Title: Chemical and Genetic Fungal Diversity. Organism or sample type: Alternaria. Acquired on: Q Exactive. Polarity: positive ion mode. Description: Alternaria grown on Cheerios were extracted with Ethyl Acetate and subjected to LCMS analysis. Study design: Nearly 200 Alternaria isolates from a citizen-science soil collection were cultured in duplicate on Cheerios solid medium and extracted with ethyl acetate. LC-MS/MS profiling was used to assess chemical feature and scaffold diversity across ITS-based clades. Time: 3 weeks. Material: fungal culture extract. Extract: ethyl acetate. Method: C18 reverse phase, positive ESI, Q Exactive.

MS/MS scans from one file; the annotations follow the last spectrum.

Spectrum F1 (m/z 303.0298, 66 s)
113.060 21.3 "C6H9O2+", 118.065 20.9 "C8H8N+", 130.065 17.3 "C9H8N+", 146.060 20.8 "C9H8NO+", 158.060 26.7 "C10H8NO+", 163.087 24.4 "C9H11N2O+", 219.032 22.0 "C11H8ClN2O+", 255.009 19.0 "C11H9Cl2N2O+", 273.019 100.0 "C11H11Cl2N2O2+", 285.019 50.8 "C12H11Cl2N2O2+"
Spectrum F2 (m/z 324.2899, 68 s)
62.060 100.0 "C2H8NO+", 67.055 11.8 "C5H7+", 69.070 14.9 "C5H9+", 81.070 18.9 "C6H9+", 83.086 15.5 "C6H11+", 95.086 21.0 "C7H11+", 109.101 11.6 "C8H13+", 136.062 18.2, 276.991 16.0, 324.290 19.8 "C20H38NO2+ precursor"
Spectrum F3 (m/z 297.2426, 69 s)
67.054 56.6 "C5H7+", 71.086 75.3 "C5H11+", 81.070 100.0 "C6H9+", 95.086 87.2 "C7H11+", 97.101 43.6 "C7H13+", 99.081 78.7 "C6H11O+", 109.101 46.2 "C8H13+", 173.055 50.5, 249.107 91.2, 279.232 98.5 "C18H31O2+"
Spectrum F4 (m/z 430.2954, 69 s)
161.132 16.3 "C12H17+", 170.118 26.7 "C9H16NO2+", 182.118 28.1 "C10H16NO2+", 214.107 100.0 "C10H16NO4+", 216.124 7.1, 271.207 9.6, 394.275 6.5 "C26H36NO2+", 412.285 62.6 "C26H38NO3+", 413.290 18.2, 430.296 9.3 "C26H40NO4+ precursor"
Spectrum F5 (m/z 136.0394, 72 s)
79.054 3.8, 80.049 9.9 "C5H6N+", 81.070 3.8, 91.054 4.2, 108.044 37.9 "C6H6NO+", 109.028 12.5 "C6H5O2+", 109.065 4.4, 126.055 2.3, 127.039 7.6, 136.039 100.0 "C7H6NO2+ precursor"
Spectrum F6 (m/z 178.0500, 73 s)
58.065 6.0, 91.054 3.7 "C7H7+", 119.049 15.1 "C8H7O+", 132.045 4.2 "C8H6NO+", 136.039 19.1 "C7H6NO2+", 150.091 4.1, 160.039 10.7 "C9H6NO2+", 160.075 2.9, 161.060 3.1, 178.050 100.0 "C9H8NO3+ precursor"
Spectrum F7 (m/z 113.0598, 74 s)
67.054 15.1 "C5H7+", 68.050 12.9, 69.034 52.4 "C4H5O+", 70.029 12.0, 71.049 17.4 "C4H7O+", 72.937 9.4, 95.049 11.8 "C6H7O+", 96.008 7.2, 96.081 6.3, 113.060 100.0 "C6H9O2+ precursor"
Spectrum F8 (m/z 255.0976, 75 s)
83.086 9.3 "C6H11+", 131.073 39.0 "C9H9N+•", 152.070 11.7 "C8H10NO2+", 165.066 100.0 "C8H9N2O2+", 173.083 15.6, 177.066 28.9 "C9H9N2O2+", 194.081 13.3 "C10H12NO3+", 195.076 68.8 "C9H11N2O3+", 207.077 12.8 "C10H11N2O3+", 237.087 48.0 "C11H13N2O4+"

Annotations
F1 (303.0298): C12H13Cl2N2O3+; most likely C12H12Cl2N2O3 as [M+H]+. No structure assigned.
F2 (324.2899): Fragments are those of a N-acylethanolamine. Mass fits NAE 18:2, C20H37NO2, as [M+H]+. Double-bond position and branching are not determined.
F3 (297.2426): The ion is C18H33O3+. Estimated probability 1.00.
F4 (430.2954): C26H39NO4, [M+H]+: CCC(C)c1c(O)c(C(=O)C2C3C(C)CC(C)CC3C=CC2C2(C)OC2C)c(O)n1C or an isomer (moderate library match).
F5 (136.0394): The ion is C7H6NO2+. Estimated probability 0.98.
F6 (178.0500): The ion is C9H8NO3+. Estimated probability 1.00.
F7 (113.0598): The ion is C6H9O2+.
Possible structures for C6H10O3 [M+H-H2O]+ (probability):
(Hydroxyethyl)methacrylate, C=C(C)C(=O)OCCO: 0.14
not listed: 0.86
F8 (255.0976): The ion is C11H15N2O5+. Estimated probability 1.00.
